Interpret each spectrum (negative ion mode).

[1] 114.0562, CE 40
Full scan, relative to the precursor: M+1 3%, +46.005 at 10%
71.0140 60 C3H3O2- (loss of C2H5N)
71.0508 2
72.0093 2
87.0092 5
93.8629 2
114.0563 100 C5H8NO2- (precursor)
Call: Ion C5H8NO2-, likely [M-H]- of C5H9NO2; structure open. It comes off at 5.4 min.
Structure candidates for C5H9NO2 [M-H]-, most likely first: 3-aminocyclobutane-1-carboxylic acid, NC1CC(C(=O)O)C1: 0.12; 4-methylazetidine-2-carboxylic acid, CC1CC(C(=O)O)N1: 0.05; 1-methylazetidine-2-carboxylic acid, CN1CCC1C(=O)O: 0.04; 2-aminocyclobutane-1-carboxylic acid, NC1CCC1C(=O)O: 0.04; other: 0.75

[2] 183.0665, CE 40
57.0345 100 C3H5O-
59.0138 22 C2H3O2-
69.0345 6 C4H5O-
78.9192 8
80.9173 10
111.0816 13 C7H11O- (loss of C2O3)
112.9858 6
121.0659 7 C8H9O- (loss of CH2O3)
123.0817 19
139.0766 28 C8H11O2- (loss of CO2)
139.1133 69
141.0923 22
165.0926 7
183.0673 14 C9H11O4- (precursor)
Call: Composition C9H11O4-; not identified further. It comes off at 5.4 min.

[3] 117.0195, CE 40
59.0137 24 C2H3O2- (loss of C2H2O2)
73.0297 100 C3H5O2- (loss of CO2)
99.0089 8 C4H3O3- (loss of H2O)
99.9259 63
117.0196 29 C4H5O4- (precursor)
Call: Composition C4H5O4-; not identified further. It comes off at 5.5 min.

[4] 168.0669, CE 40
57.0345 46 C3H5O-
66.9610 6
78.9192 80
108.0456 9 C6H6NO- (loss of C2H4O2)
122.0616 52 C7H8NO- (loss of CH2O2)
125.0612 16 C7H9O2- (loss of HNCO)
125.0975 66
132.8685 36
133.9921 10
137.9665 7
138.0563 23 C7H8NO2- (loss of CH2O)
150.0564 100 C8H8NO2- (loss of H2O)
166.0514 26
168.0671 26 C8H10NO3- (precursor)
Call: Composition C8H10NO3-; not identified further. It comes off at 5.5 min.

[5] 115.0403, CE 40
71.0140 100 C3H3O2- (loss of C2H4O)
71.0504 7 C4H7O- (loss of CO2)
115.0404 7 C5H7O3- (precursor)
Call: Composition C5H7O3-; not identified further. It comes off at 5.5 min.

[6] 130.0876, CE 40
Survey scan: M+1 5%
59.0137 5 C2H3O2- (loss of C4H9N)
85.0664 2 C5H9O- (loss of CH3NO)
88.0408 3 C3H6NO2- (loss of C3H6)
130.0877 100 C6H12NO2- (precursor)
Call: Composition C6H12NO2-; not identified further. It comes off at 5.6 min.

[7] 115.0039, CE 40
71.0140 100 C3H3O2- (loss of CO2)
71.0504 12
73.0407 2
97.9313 2
115.0038 13 C4H3O4- (precursor)
Call: Composition C4H3O4-; not identified further. It comes off at 5.6 min.

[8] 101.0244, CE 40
57.0345 67 C3H5O- (loss of CO2)
59.0137 100 C2H3O2- (loss of C2H2O)
60.0172 69
72.9931 34 C2HO3- (loss of C2H4)
73.0297 40 C3H5O2- (loss of CO)
73.9968 49
101.0246 77 C4H5O3- (precursor)
Call: Composition C4H5O3-; not identified further. It comes off at 5.6 min.

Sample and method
Source: Mus musculus
MS platform: Thermo Q Exactive Plus Orbitrap
Preparation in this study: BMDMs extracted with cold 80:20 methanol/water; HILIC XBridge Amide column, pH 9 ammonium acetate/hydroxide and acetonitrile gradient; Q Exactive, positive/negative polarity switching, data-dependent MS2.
Genotype: wild type
Treatment: IL-4
Dose: 20 ng/mL
Time: 16 hours
Material: bone marrow-derived macrophages
Dataset: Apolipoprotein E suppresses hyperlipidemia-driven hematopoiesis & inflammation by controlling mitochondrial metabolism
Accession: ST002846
